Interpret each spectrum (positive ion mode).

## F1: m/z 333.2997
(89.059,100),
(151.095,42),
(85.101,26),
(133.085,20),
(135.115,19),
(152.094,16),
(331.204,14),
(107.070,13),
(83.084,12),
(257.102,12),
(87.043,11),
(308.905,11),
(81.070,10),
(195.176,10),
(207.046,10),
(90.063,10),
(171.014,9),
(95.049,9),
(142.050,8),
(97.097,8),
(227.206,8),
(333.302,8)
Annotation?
Ion C19H41O4+, likely [M+H]+ of C19H40O4; structure open. Elutes at 5.5 min.
Assigned peaks: 333.302 C19H41O4+ precursor; 107.070 C4H11O3+; 95.049 C6H7O+; 85.101 C6H13+; 81.070 C6H9+
Possible structures for C19H40O4 [M+H]+ (probability): 38% 2-[2-(2-tridecoxyethoxy)ethoxy]ethanol, CCCCCCCCCCCCCOCCOCCOCCO; 6% 2-[2-(2-tridecan-5-yloxyethoxy)ethoxy]ethanol, CCCCCCCCC(CCCC)OCCOCCOCCO; 5% 2-[2-(2-tridecan-6-yloxyethoxy)ethoxy]ethanol, CCCCCCCC(CCCCC)OCCOCCOCCO; 4% 2-[2-[2-(2-pentyloctoxy)ethoxy]ethoxy]ethanol, CCCCCCC(CCCCC)COCCOCCOCCO; 47% something else

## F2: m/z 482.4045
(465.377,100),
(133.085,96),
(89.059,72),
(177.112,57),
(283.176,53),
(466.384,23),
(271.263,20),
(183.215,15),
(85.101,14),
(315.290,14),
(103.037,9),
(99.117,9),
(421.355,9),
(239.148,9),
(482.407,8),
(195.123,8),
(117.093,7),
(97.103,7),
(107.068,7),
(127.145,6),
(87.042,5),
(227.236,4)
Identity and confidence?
Ion C25H56NO7+, likely [M+NH4]+ of C25H52O7; structure open. Likely class: Organooxygen compounds. Elutes at 5.2 min.
Assigned peaks: 482.407 C25H56NO7+ precursor; 465.377 C25H53O7+; 283.176 C12H27O7+; 239.148 C10H23O6+; 195.123 C8H19O5+; 99.117 C7H15+; 85.101 C6H13+
Possible structures for C25H52O7 [M+NH4]+ (probability): 30% CCCCCCCCCCCCCOCCOCCOCCOCCOCCOCCO; 9% CC(C)CCCCCCCCCCOCCOCCOCCOCCOCCOCCO; 61% something else

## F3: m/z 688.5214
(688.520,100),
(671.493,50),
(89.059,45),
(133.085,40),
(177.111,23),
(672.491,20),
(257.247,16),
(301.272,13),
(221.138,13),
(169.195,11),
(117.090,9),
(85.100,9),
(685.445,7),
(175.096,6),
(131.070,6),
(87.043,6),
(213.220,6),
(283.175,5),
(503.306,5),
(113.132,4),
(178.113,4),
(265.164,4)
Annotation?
Composition C34H74NO12+; not identified further. Likely class: Organooxygen compounds. Elutes at 4.6 min.
Assigned peaks: 688.520 C34H74NO12+ precursor; 672.491 C33H70NO12+; 671.493 C34H71O12+; 503.306 C22H47O12+; 301.272 C18H37O3+; 283.175 C12H27O7+; 265.164 C12H25O6+; 257.247 C16H33O2+; 221.138 C10H21O5+; 213.220 C14H29O+; 177.111 C8H17O4+; 175.096 C8H15O4+; 169.195 C12H25+; 133.085 C6H13O3+; 131.070 C6H11O3+; 113.132 C8H17+; 89.059 C4H9O2+; 87.043 C4H7O2+

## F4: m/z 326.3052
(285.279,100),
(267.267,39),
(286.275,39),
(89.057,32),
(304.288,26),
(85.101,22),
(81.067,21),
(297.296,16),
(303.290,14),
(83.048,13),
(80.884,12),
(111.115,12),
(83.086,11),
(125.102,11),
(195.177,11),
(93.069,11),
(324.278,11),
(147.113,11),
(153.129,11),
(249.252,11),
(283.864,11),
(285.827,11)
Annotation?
Composition C20H40NO2+; not identified further. Elutes at 7.4 min.
Assigned peaks: 286.275 C17H36NO2+; 285.279 C18H37O2+; 267.267 C18H35O+; 93.069 C7H9+; 85.101 C6H13+; 83.086 C6H11+; 83.048 C5H7O+

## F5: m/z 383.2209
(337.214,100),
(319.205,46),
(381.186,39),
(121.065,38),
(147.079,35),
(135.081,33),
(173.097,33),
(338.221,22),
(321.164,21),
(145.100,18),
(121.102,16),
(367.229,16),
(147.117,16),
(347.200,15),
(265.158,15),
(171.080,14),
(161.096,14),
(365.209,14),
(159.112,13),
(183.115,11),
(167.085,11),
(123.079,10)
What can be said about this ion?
Composition C24H31O4+; not identified further. Elutes at 3.3 min.
Assigned peaks: 365.209 C24H29O3+; 347.200 C24H27O2+; 337.214 C23H29O2+; 319.205 C23H27O+; 265.158 C19H21O+; 173.097 C12H13O+; 171.080 C12H11O+; 167.085 C13H11+; 161.096 C11H13O+; 147.117 C11H15+; 135.081 C9H11O+; 121.102 C9H13+; 121.065 C8H9O+

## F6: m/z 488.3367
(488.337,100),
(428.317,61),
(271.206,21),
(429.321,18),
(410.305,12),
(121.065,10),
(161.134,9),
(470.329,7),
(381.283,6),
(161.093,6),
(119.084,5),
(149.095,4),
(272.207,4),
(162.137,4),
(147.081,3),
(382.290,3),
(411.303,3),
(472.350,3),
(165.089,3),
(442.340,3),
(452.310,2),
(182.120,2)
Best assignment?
Ion C29H46NO5+, likely [M+H]+ of C29H45NO5; structure open. Likely class: Steroids and steroid derivatives. Elutes at 3.3 min.
Assigned peaks: 488.337 C29H46NO5+ precursor; 428.317 C27H42NO3+; 410.305 C27H40NO2+; 271.206 C19H27O+; 147.081 C10H11O+; 121.065 C8H9O+

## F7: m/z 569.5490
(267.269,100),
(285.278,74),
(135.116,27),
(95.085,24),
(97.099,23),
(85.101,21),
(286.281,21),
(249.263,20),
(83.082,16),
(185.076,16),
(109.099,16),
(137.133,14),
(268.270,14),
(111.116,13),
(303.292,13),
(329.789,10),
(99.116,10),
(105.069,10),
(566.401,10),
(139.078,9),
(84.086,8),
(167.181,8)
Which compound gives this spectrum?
Composition C36H73O4+; not identified further. Elutes at 7.4 min.
Assigned peaks: 285.278 C18H37O2+; 267.269 C18H35O+; 137.133 C10H17+; 135.116 C10H15+; 111.116 C8H15+; 105.069 C8H9+; 99.116 C7H15+; 95.085 C7H11+; 85.101 C6H13+

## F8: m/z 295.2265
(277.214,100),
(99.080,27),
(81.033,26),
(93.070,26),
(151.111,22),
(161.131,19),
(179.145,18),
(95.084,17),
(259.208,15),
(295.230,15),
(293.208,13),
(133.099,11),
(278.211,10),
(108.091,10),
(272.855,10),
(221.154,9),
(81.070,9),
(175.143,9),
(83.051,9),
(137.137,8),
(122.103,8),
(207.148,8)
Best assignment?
Composition C18H31O3+; not identified further. Elutes at 4.7 min.
Assigned peaks: 277.214 C18H29O2+; 221.154 C14H21O2+; 151.111 C10H15O+; 99.080 C6H11O+; 93.070 C7H9+; 81.070 C6H9+; 81.033 C5H5O+

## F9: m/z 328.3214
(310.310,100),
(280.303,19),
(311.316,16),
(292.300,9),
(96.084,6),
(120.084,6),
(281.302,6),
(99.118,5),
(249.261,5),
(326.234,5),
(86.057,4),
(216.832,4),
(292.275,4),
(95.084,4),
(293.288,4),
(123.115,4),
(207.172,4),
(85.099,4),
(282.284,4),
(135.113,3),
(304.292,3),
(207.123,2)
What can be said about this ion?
Composition C20H42NO2+; not identified further. Elutes at 6.0 min.
Assigned peaks: 310.310 C20H40NO+; 292.300 C20H38N+; 99.118 C7H15+
Possible structures for C20H41NO2 [M+H]+ (probability): 24% N,N-Dimethylsphingosine, CCCCCCCCCCCCCC=CC(O)C(CO)N(C)C; 4% 2-(methylamino)nonadec-4-ene-1,3-diol, CCCCCCCCCCCCCCC=CC(O)C(CO)NC; 3% NAE 18:0, CCCCCCCCCCCCCCCCCC(=O)NCCO; 69% something else

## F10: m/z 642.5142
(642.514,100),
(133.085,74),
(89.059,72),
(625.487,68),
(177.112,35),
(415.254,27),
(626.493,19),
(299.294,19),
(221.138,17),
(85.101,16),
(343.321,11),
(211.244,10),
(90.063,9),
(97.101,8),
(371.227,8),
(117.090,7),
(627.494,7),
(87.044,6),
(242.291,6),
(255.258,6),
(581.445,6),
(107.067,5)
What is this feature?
Ion C33H72NO10+, likely [M+NH4]+ of C33H68O10; structure open. Likely class: Organooxygen compounds. Elutes at 5.7 min.
Assigned peaks: 642.514 C33H72NO10+ precursor; 625.487 C33H69O10+; 415.254 C18H39O10+; 371.227 C16H35O9+; 343.321 C21H43O3+; 299.294 C19H39O2+; 221.138 C10H21O5+; 177.112 C8H17O4+; 133.085 C6H13O3+; 117.090 C6H13O2+; 97.101 C7H13+; 89.059 C4H9O2+; 87.044 C4H7O2+; 85.101 C6H13+
Possible structures for C33H68O10 [M+NH4]+ (probability): 51% CCCCCCCCCCCCCCCOCCOCCOCCOCCOCCOCCOCCOCCOCCO; 49% something else

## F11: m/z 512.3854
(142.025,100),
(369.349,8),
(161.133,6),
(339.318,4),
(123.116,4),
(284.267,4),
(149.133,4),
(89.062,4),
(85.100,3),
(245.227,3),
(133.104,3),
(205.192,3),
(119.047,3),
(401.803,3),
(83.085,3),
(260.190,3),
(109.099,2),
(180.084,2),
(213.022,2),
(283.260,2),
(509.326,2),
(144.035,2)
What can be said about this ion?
Composition C29H55NO4P+; not identified further. Likely class: Steroids and steroid derivatives. Elutes at 6.6 min.
Assigned peaks: 161.133 C12H17+; 123.116 C9H15+

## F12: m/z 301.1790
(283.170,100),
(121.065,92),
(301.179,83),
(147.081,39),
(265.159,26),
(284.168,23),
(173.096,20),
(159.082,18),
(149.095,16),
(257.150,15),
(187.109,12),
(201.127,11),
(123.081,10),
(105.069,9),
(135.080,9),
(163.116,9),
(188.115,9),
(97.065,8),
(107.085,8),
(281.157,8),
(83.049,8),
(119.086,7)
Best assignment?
Composition C19H25O3+; not identified further. Likely class: Steroids and steroid derivatives. Elutes at 2.8 min.
Assigned peaks: 301.179 C19H25O3+ precursor; 283.170 C19H23O2+; 265.159 C19H21O+; 201.127 C14H17O+; 173.096 C12H13O+; 149.095 C10H13O+; 147.081 C10H11O+; 135.080 C9H11O+; 123.081 C8H11O+; 121.065 C8H9O+; 119.086 C9H11+; 107.085 C8H11+; 105.069 C8H9+; 97.065 C6H9O+; 83.049 C5H7O+

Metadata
Species: Homo sapiens
Mass spectrometer: maXis
Extract: 90% ethanol
Material: feces (swab extract)
Data set: AMG 500 09202016
Keywords: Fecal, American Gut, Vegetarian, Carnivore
